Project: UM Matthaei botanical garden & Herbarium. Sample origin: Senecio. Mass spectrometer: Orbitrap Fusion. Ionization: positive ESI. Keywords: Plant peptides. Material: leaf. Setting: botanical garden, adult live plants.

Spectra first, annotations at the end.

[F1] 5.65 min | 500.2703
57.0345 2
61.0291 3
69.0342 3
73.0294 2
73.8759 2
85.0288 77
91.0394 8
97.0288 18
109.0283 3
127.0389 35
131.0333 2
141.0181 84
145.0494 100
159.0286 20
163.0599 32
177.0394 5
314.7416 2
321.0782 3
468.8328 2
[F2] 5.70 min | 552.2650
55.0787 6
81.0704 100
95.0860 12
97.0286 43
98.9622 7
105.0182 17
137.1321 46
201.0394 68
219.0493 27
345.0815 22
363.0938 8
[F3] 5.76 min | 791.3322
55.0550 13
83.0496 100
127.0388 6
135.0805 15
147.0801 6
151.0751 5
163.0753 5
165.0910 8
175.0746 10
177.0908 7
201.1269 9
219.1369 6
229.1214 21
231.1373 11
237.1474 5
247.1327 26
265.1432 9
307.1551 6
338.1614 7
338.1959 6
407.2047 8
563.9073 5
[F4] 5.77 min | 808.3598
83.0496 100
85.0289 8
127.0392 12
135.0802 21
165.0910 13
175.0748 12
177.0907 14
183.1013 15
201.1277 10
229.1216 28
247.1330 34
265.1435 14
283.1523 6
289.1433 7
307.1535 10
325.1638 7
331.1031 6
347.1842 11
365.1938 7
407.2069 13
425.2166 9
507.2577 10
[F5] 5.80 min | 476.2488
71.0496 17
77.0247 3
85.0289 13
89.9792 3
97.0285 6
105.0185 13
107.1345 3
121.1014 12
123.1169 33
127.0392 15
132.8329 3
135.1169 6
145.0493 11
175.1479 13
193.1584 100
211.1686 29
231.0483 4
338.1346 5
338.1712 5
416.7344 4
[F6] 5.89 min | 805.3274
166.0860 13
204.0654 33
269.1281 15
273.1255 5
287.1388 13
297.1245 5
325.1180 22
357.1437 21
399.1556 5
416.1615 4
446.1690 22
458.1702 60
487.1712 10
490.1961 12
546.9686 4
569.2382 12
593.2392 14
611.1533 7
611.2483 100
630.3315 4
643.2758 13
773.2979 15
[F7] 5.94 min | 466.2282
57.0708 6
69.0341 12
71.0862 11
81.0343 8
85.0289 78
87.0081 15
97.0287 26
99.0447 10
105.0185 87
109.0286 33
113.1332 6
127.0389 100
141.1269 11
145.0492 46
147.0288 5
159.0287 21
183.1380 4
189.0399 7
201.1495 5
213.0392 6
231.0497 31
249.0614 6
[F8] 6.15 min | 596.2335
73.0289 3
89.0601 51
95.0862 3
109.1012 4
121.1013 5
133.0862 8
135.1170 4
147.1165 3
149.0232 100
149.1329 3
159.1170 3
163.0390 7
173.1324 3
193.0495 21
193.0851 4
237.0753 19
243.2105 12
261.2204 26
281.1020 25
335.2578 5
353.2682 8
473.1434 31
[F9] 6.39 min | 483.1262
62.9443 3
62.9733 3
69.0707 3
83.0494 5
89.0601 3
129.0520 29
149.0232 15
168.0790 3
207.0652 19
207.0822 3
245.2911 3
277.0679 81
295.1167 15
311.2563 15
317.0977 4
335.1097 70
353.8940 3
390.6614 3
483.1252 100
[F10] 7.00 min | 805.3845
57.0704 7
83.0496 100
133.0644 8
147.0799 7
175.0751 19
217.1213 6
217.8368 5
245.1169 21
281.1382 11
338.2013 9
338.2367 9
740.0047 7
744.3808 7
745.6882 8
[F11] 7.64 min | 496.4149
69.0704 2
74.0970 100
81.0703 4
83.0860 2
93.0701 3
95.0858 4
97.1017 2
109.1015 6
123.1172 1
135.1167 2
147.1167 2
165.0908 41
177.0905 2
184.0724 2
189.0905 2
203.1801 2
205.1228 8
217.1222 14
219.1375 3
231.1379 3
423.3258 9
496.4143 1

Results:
F1 (500.2703): C21H42NO12+; most likely C21H38O12 as [M+NH4]+. No structure assigned. Likely class: Fatty Acyls.
Fragment ions: 85.0288: C4H5O2+; 91.0394: C3H7O3+; 97.0288: C5H5O2+; 127.0389: C6H7O3+; 141.0181: C6H5O4+; 145.0494: C6H9O4+; 159.0286: C6H7O5+; 163.0599: C6H11O5+; 177.0394: C6H9O6+
F2 (552.2650): C24H42NO13+; most likely C24H38O13 as [M+NH4]+. No structure assigned. Likely class: Fatty Acyls.
Fragment ions: 81.0704: C6H9+; 95.0860: C7H11+; 97.0286: C5H5O2+; 105.0182: C3H5O4+; 137.1321: C10H17+; 201.0394: C8H9O6+; 219.0493: C8H11O7+; 363.0938: C14H19O11+
F3 (791.3322): Ion formula C36H55O19+; adduct and structure open. This ion alone may not settle the call.
Fragment ions: 55.0550: C4H7+; 83.0496: C5H7O+; 127.0388: C6H7O3+; 135.0805: C9H11O+; 147.0801: C10H11O+; 151.0751: C9H11O2+; 163.0753: C10H11O2+; 165.0910: C10H13O2+; 175.0746: C11H11O2+; 177.0908: C11H13O2+; 201.1269: C14H17O+; 229.1214: C15H17O2+; 231.1373: C15H19O2+; 247.1327: C15H19O3+; 265.1432: C15H21O4+; 307.1551: C17H23O5+; 407.2047: C22H31O7+
F4 (808.3598): C36H58NO19+; most likely C36H54O19 as [M+NH4]+. No structure assigned.
Fragment ions: 83.0496: C5H7O+; 85.0289: C4H5O2+; 127.0392: C6H7O3+; 135.0802: C9H11O+; 165.0910: C10H13O2+; 175.0748: C11H11O2+; 177.0907: C11H13O2+; 183.1013: C10H15O3+; 201.1277: C14H17O+; 229.1216: C15H17O2+; 247.1330: C15H19O3+; 265.1435: C15H21O4+; 289.1433: C17H21O4+; 307.1535: C17H23O5+; 325.1638: C17H25O6+; 331.1031: C14H19O9+; 347.1842: C20H27O5+; 407.2069: C22H31O7+; 425.2166: C22H33O8+; 507.2577: C27H39O9+
F5 (476.2488): C22H38NO10+; most likely C22H34O10 as [M+NH4]+. No structure assigned. Likely class: Prenol lipids.
Fragment ions: 71.0496: C4H7O+; 85.0289: C4H5O2+; 97.0285: C5H5O2+; 105.0185: C3H5O4+; 121.1014: C9H13+; 123.1169: C9H15+; 127.0392: C6H7O3+; 135.1169: C10H15+; 145.0493: C6H9O4+; 175.1479: C13H19+; 193.1584: C13H21O+; 211.1686: C13H23O2+
Chance of each structure for C22H34O10 [M+NH4]+: CC1=CC(=O)CC(C)(C)C1CCC(C)OC1OC(COC(=O)CC(=O)O)C(O)C(O)C1O: 0.30; none of these: 0.70
F6 (805.3274): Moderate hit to Ep-PxB-5, C=CC1=C(C)C(=Cc2[nH]c(C3c4[nH]c(Cc5[nH]c(C=O)c(C)c5CCOC5OC(CO)C(O)C(O)C5O)c(C)c4C(=O)C3C(=O)OC)c(CCC(=O)O)c2C)NC1=O; C41H48N4O13 as [M+H]+. The formula is firmer than the structure.
Fragment ions: 166.0860: C9H12NO2+; 204.0654: C11H10NO3+; 269.1281: C16H17N2O2+; 287.1388: C16H19N2O3+; 297.1245: C17H17N2O3+; 325.1180: C18H17N2O4+; 357.1437: C19H21N2O5+; 399.1556: C21H23N2O6+; 416.1615: C24H22N3O4+; 446.1690: C22H26N2O8+•; 458.1702: C26H24N3O5+; 487.1712: C24H27N2O9+; 490.1961: C27H28N3O6+
F7 (466.2282): C20H36NO11+; most likely C20H32O11 as [M+NH4]+. No structure assigned.
Fragment ions: 57.0708: C4H9+; 69.0341: C4H5O+; 71.0862: C5H11+; 81.0343: C5H5O+; 85.0289: C4H5O2+; 87.0081: C3H3O3+; 97.0287: C5H5O2+; 99.0447: C5H7O2+; 105.0185: C3H5O4+; 109.0286: C6H5O2+; 113.1332: C8H17+; 127.0389: C6H7O3+; 141.1269: C9H17O+; 145.0492: C6H9O4+; 147.0288: C5H7O5+; 159.0287: C6H7O5+; 189.0399: C7H9O6+; 201.1495: C11H21O3+; 213.0392: C9H9O6+; 231.0497: C9H11O7+; 249.0614: C9H13O8+
F8 (596.2335): C28H38NO13+; most likely C28H34O13 as [M+NH4]+. No structure assigned.
Fragment ions: 89.0601: C4H9O2+; 121.1013: C9H13+; 133.0862: C6H13O3+; 149.0232: C8H5O3+; 163.0390: C9H7O3+; 193.0495: C10H9O4+; 193.0851: C11H13O3+; 237.0753: C12H13O5+; 243.2105: C18H27+; 261.2204: C18H29O+; 281.1020: C14H17O6+
Chance of each structure for C28H34O13 [M+NH4]+: O=C(OCCOCCO)c1ccccc1C(=O)OCCOCCOC(=O)c1ccccc1C(=O)OCCOCCO: 0.27; none of these: 0.73
F9 (483.1262): C23H24NaO10+; most likely C23H24O10 as [M+Na]+. No structure assigned.
Fragment ions: 83.0494: C5H7O+; 129.0520: C4H10NaO3+; 149.0232: C8H5O3+; 207.0652: C11H11O4+; 277.0679: C12H14NaO6+; 335.1097: C15H20NaO7+; 483.1252: precursor
F10 (805.3845): Ion formula C38H61O18+; adduct and structure open.
Fragment ions: 57.0704: C4H9+; 83.0496: C5H7O+; 133.0644: C9H9O+; 147.0799: C10H11O+; 175.0751: C11H11O2+; 245.1169: C15H17O3+; 281.1382: C15H21O5+
F11 (496.4149): The ion is best explained as C33H54NO2+.
Fragment ions: 74.0970: C4H12N+; 81.0703: C6H9+; 109.1015: C8H13+; 165.0908: C10H13O2+; 205.1228: C13H17O2+; 217.1222: C14H17O2+; 423.3258: C29H43O2+; 496.4143: precursor
